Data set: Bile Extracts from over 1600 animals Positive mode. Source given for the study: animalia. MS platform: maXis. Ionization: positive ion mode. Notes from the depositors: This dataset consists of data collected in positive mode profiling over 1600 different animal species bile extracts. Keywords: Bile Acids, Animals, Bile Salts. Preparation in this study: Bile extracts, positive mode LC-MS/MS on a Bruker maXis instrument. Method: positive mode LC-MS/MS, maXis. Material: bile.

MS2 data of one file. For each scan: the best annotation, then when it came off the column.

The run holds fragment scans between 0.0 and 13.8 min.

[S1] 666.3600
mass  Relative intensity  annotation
184.0736  519
228.0844  356
246.0919  122
290.0401  246
308.0505  154
326.0591  125
341.3029  255  C21H41O3+
342.3057  87
367.3169  75
443.2528  186  C21H41NaO6P+
461.2639  999
462.2588  176
463.2659  75
504.3104  71
546.3170  70
579.3203  76
630.3355  216
666.3570  277  C29H58NNaO12P+ (precursor)
Result: C29H58NNaO12P+; most likely C29H58NO12P as [M+Na]+. No structure assigned. It comes off at 6.23 min.
Candidates for C29H58NO12P [M+Na]+, with the chance of each: 0.11 CCCCCCCCCCCCCCCCCC(=O)OCC(O)COP(=O)(O)OCCNCC1(O)OCC(O)C(O)C1O; 0.05 CCCCCCCCCCCCCCCCCC(=O)OCC(O)COP(=O)(O)OCCNC1OC(CO)C(O)C(O)C1O (in silico); 0.04 CCCCCCCCCCCCCCCCCC(=O)OC(CO)COP(=O)(O)OCCNCC1(O)OCC(O)C(O)C1O; 0.80 other

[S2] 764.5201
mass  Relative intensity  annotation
120.9668  485  C2H2O4P+
146.9820  314  C2H5NaO4P+
164.0076  842  C2H8NNaO4P+
184.0711  999
185.0758  124
339.2874  198
561.4836  135
583.4675  229
601.5168  294
602.5129  166
621.4804  155
623.4995  550
624.5047  251
625.5179  472
626.5222  112
707.4641  117  C38H69NaO8P+
721.4717  223  C39H71NaO8P+
764.5215  241  C41H76NNaO8P+ (precursor)
Result: The ion is C41H76NNaO8P+. Class: Glycerophospholipids. It comes off at 11.58 min.

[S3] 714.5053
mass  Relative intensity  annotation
97.0957  57
117.0693  61  C9H9+
121.0997  75  C9H13+
135.1169  86  C10H15+
149.1370  65
184.0757  657
239.2357  142  C16H31O+
243.2159  70
260.2387  73
261.2188  108  C18H29O+
304.2611  105  C20H34NO+
313.2706  139  C19H37O3+
317.2472  106  C21H33O2+
318.2403  65  C20H32NO2+
573.3824  57
573.4858  999  C37H65O4+
574.4882  526  C33H69NO4P+
575.4943  155
Result: The ion is C39H73NO8P+. It comes off at 7.94 min.

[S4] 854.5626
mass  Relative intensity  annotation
146.9810  665  C2H5NaO4P+
164.9892  34
184.0726  284
185.0732  41
513.2302  42
649.5156  149
650.5309  67
669.4883  34
671.4991  999
672.4982  393
673.4351  37
673.4976  95
795.4886  497  C45H73NaO8P+
796.4918  226
797.4958  68
854.5703  460  C48H82NNaO8P+ (precursor)
Result: C48H82NNaO8P+; most likely C48H82NO8P as [M+Na]+. No structure assigned. It comes off at 9.99 min.

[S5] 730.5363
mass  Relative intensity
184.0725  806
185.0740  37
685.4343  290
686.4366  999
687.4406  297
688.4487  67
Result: Lipid: PC 32:2 (C40H76NO8P, [M+H]+). Sum composition; the individual chains are not resolved. It comes off at 9.84 min.

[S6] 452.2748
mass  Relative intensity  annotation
97.0970  46
98.9850  38
107.0848  41  C8H11+
108.0912  31
109.1031  45
135.1193  50
140.0681  102
155.0142  70
184.0723  211
237.2224  65  C16H29O+
280.2346  62
280.2635  252  C18H34NO+
281.2664  54
311.2566  999  C19H35O3+
312.2601  157
313.2623  45
334.3095  33
450.4026  58
Result: The ion is C21H43NO7P+. It comes off at 5.53 min.

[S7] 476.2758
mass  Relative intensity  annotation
95.0844  73  C7H11+
107.0871  44
109.1017  64  C8H13+
119.0833  42
121.1038  74
133.0995  56  C10H13+
135.1154  58  C10H15+
147.1167  65  C11H15+
149.1333  47  C11H17+
155.0113  49
184.0728  248
187.1497  39
216.0630  52
261.2151  53
304.2608  212  C20H34NO+
305.2739  57
335.2564  999  C21H35O3+
336.2619  250
Result: The ion is C23H43NO7P+. Class: Glycerophospholipids. It comes off at 5.47 min.

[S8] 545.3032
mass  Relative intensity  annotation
242.1015  101  C11H16NO5+
284.1461  999
285.1486  148
Result: C24H46N2NaO10+; most likely C12H23NO5 as [2M+Na]+. No structure assigned. This ion alone may not settle the call. It comes off at 3.30 min.

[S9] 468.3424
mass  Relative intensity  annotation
95.0607  55
98.9846  142  H4O4P+
136.0626  55
142.0283  128
155.0096  91  C3H8O5P+
166.0575  58
184.0727  578
228.9850  64
294.3144  999  C20H40N+
295.3140  338
296.3113  70
312.3244  217  C20H42NO+
313.3281  53
314.3296  56
425.2967  64
465.3082  61
466.3250  72
466.3753  54
Result: The ion is C23H51NO6P+. It comes off at 6.50 min.

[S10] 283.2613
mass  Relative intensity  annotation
95.0874  398
97.0653  367  C6H9O+
97.0977  190
107.0843  686  C8H11+
109.1002  544  C8H13+
111.0785  393  C7H11O+
111.1171  148  C8H15+
121.1017  846  C9H13+
123.1124  169
125.0954  247  C8H13O+
135.1161  999  C10H15+
139.1104  199  C9H15O+
149.1320  581  C11H17+
153.1258  186  C10H17O+
163.1472  366
177.1634  144
191.1826  259
247.2452  395
Result: C18H35O2+; most likely C18H34O2 as [M+H]+. No structure assigned. It comes off at 7.60 min.

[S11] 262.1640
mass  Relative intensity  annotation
98.0240  213  C4H4NO2+
103.0783  77
113.0602  83  C6H9O2+
116.0352  251  C4H6NO3+
124.0757  485  C7H10NO+
132.1000  81  C6H14NO2+
142.0853  285  C7H12NO2+
143.0877  74
156.0998  99  C8H14NO2+
160.0955  220  C7H14NO3+
166.0835  69
174.1102  131  C8H16NO3+
184.0957  792  C9H14NO3+
185.0961  65
202.1061  999  C9H16NO4+
203.1115  157
220.1202  227
244.1453  94
Result: C12H24NO5+; most likely C12H23NO5 as [M+H]+. No structure assigned. It comes off at 3.29 min.
Candidates for C12H23NO5 [M+H]+, with the chance of each: 0.50 CC(C)OC(=O)CCNC(=O)C(O)C(C)(C)CO; 0.20 CCCOC(=O)CCNC(=O)C(O)C(C)(C)CO; 0.30 other

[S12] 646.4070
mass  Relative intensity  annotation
119.0889  86
121.0659  78
123.0809  102  C8H11O+
137.0957  109  C9H13O+
165.0909  413  C10H13O2+
183.0921  88
184.0729  999
188.0880  80
239.1301  171
261.1007  92
267.2643  76
310.3116  72  C20H40NO+
341.3043  335  C21H41O3+
342.2908  83
395.3149  89  C24H43O4+
505.3879  999  C31H53O5+
506.3942  221
507.3800  109  C27H56O6P+
Result: The ion is C33H61NO9P+. It comes off at 7.03 min.

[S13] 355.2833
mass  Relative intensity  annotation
95.0854  679  C7H11+
105.0697  522  C8H9+
107.0877  494
109.0996  935  C8H13+
119.0845  439  C9H11+
121.1002  596  C9H13+
123.1161  528  C9H15+
133.1025  336
135.1148  258  C10H15+
137.1305  260  C10H17+
147.1181  866
149.1332  306  C11H17+
161.1334  314
163.1479  284  C12H19+
175.1488  515  C13H19+
245.2265  999  C18H29+
263.2387  807
337.2787  241
Result: C21H39O4+; most likely C21H38O4 as [M+H]+. No structure assigned. It comes off at 6.80 min.

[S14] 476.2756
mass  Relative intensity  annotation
107.0868  208
121.0977  210
126.0221  390
133.1006  195  C10H13+
135.1163  182  C10H15+
149.1320  183  C11H17+
159.1167  203  C12H15+
177.1287  202
187.1451  185
199.1493  215
208.0613  197  C10H10NO4+
217.1564  281  C15H21O+
229.1582  189  C16H21O+
261.2272  218
304.2637  244  C20H34NO+
335.2554  999  C21H35O3+
336.2589  227
353.2506  411
Result: Lipid: LPE 18:3 (C23H42NO7P, [M+H]+). It comes off at 4.92 min.

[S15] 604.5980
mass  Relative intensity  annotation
236.2293  43
252.2659  104  C17H34N+
253.2702  34
264.2675  999  C18H34N+
265.2667  220
282.2714  162
283.2649  34
283.2875  42
340.3419  31
Result: Fragments are those of a ceramide. Mass fits Cer 18:1;O2/22:0, C40H79NO3, as [M+H-H2O]+. It comes off at 11.53 min.

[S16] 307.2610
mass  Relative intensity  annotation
95.0849  999  C7H11+
105.0730  138
107.0842  277  C8H11+
109.1012  578  C8H13+
119.0840  264  C9H11+
121.1016  372  C9H13+
123.1168  214  C9H15+
131.0858  281  C10H11+
135.1193  249
137.1305  154  C10H17+
145.1017  166  C11H13+
147.1093  160
149.0982  162
161.1230  169
163.1103  142  C11H15O+
163.1434  116
171.1179  159
173.1246  197
Result: The ion is C20H35O2+. It comes off at 7.43 min.

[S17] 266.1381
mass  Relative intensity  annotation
103.0525  50  C8H7+
105.0692  130  C8H9+
130.0641  123  C9H8N+
132.0802  999  C9H10N+
133.0828  127
150.0924  33
178.0857  839  C10H12NO2+
179.0899  113
Result: The ion is C14H20NO4+. It comes off at 2.91 min.

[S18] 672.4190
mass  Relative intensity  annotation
146.9827  400  C4H4O4P+
184.0726  999
185.0659  50
188.0953  72
357.1081  57
369.3353  132  C23H45O3+
370.3429  44
467.3686  85
468.3773  46
489.3524  949
490.3567  334
491.3623  133
543.3635  33
613.1869  37
613.3445  444  C30H55NaO9P+
614.3444  170  C29H54NNaO9P+
615.3491  33
672.4194  156  C33H64NNaO9P+ (precursor)
Result: The ion is C33H64NNaO9P+. Class: Glycerophospholipids. It comes off at 6.76 min.

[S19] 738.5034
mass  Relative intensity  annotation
111.1180  107
120.9633  265
164.0078  999  C2H8NNaO4P+
203.1816  123
263.2348  190
313.2699  189  C19H37O3+
575.4907  393
576.5067  205
597.4825  403  C37H66NaO4+
598.4844  292  C38H64NO4+
599.5015  299  C37H68NaO4+
601.5175  734  C37H70NaO4+
670.5676  146
670.6060  170
671.6123  162
695.4217  122
695.4661  254
738.5081  214  C39H74NNaO8P+ (precursor)
Result: The ion is C39H74NNaO8P+. Class: Glycerophospholipids. This ion alone may not settle the call. It comes off at 11.59 min.

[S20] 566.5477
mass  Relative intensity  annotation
224.2366  98  C15H30N+
236.2364  516  C16H30N+
237.2421  99
252.2667  99  C17H34N+
253.2728  48
254.2369  74
264.2669  999  C18H34N+
265.2717  148
282.2762  206  C18H36NO+
283.2815  53
284.2901  51
311.2952  31
312.3190  44
Result: Lipid: Cer 36:1;O2 (C36H71NO3, [M+H]+). It comes off at 9.98 min.

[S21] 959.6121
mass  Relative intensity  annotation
216.0629  51
308.2928  53  C20H38NO+
339.2877  839  C21H39O3+
340.2917  202
419.2541  86
462.2966  266
463.2994  68
480.3069  999
481.3106  248
482.3145  42
Result: The ion is C46H93N2O14P2+. Class: Glycerophospholipids. It comes off at 5.99 min.

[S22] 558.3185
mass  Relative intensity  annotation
104.1068  311  C5H14NO+
126.0225  71
146.9813  92  C2H5NaO4P+
184.0725  999
185.1337  40
201.1616  51
236.0572  66
321.2500  77
373.2320  36
375.2462  57
376.2513  39
497.2328  41
499.2380  245  C23H41NaO8P+
500.2498  87
501.2576  74  C23H43NaO8P+
502.2477  43  C22H42NNaO8P+
502.3011  54
542.3183  80
Result: The ion is C26H50NNaO8P+. It comes off at 4.99 min.

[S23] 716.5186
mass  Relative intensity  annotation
107.0826  68
109.1003  124  C8H13+
123.1110  67
133.0999  96  C10H13+
135.1080  59
165.1618  80  C12H21+
173.0526  62
184.0623  108
263.2291  96
306.2742  147
337.2688  164
575.4960  999
576.5032  527
577.5039  113
644.5667  130
644.5986  141
645.5952  619
646.5956  228
Result: phosphatidylethanolamine; PE 34:2; C39H74NO8P; [M+H]+. It comes off at 11.51 min.

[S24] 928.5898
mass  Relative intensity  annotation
188.0894  107  C8H14NO4+
203.1801  48  C15H23+
206.0187  51  C6H9NO5P+
206.1009  52  C8H16NO5+
220.0357  173  C7H11NO5P+
268.0547  44  C8H15NO7P+
286.0654  65
290.0409  103
304.0816  52  C15H14NO6+
308.0504  49
326.0596  270
339.2880  280  C21H39O3+
340.2904  65
623.4990  186
624.5021  97  C33H70NO9+
625.5173  999
626.5186  423
627.5202  90
Result: C49H87NO13P+; most likely C49H86NO13P as [M+H]+. No structure assigned. It comes off at 8.88 min.

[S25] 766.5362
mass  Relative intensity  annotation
119.0850  62  C9H11+
120.9659  64
133.1009  49  C10H13+
135.1157  55  C10H15+
164.0076  150
184.0714  69
203.1796  136  C15H23+
265.2496  111  C18H33O+
330.2770  99  C22H36NO+
339.2869  564  C21H39O3+
340.2918  150
621.4796  87
622.4849  128
623.4987  305
624.5006  158
625.5156  999  C41H69O4+
626.5184  433
627.5285  121
Result: The ion is C43H77NO8P+. It comes off at 9.80 min.

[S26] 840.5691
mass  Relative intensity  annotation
146.9807  89  C2H5NaO4P+
184.0729  681
185.0744  37
655.4890  39
657.5025  999
658.5063  383
659.5160  110
661.4719  51
781.4973  661  C41H75NaO10P+
782.5020  310
783.5042  78
785.4661  32
840.5691  343  C44H84NNaO10P+ (precursor)
Result: C44H84NNaO10P+; most likely C44H84NO10P as [M+Na]+. No structure assigned. It comes off at 8.16 min.
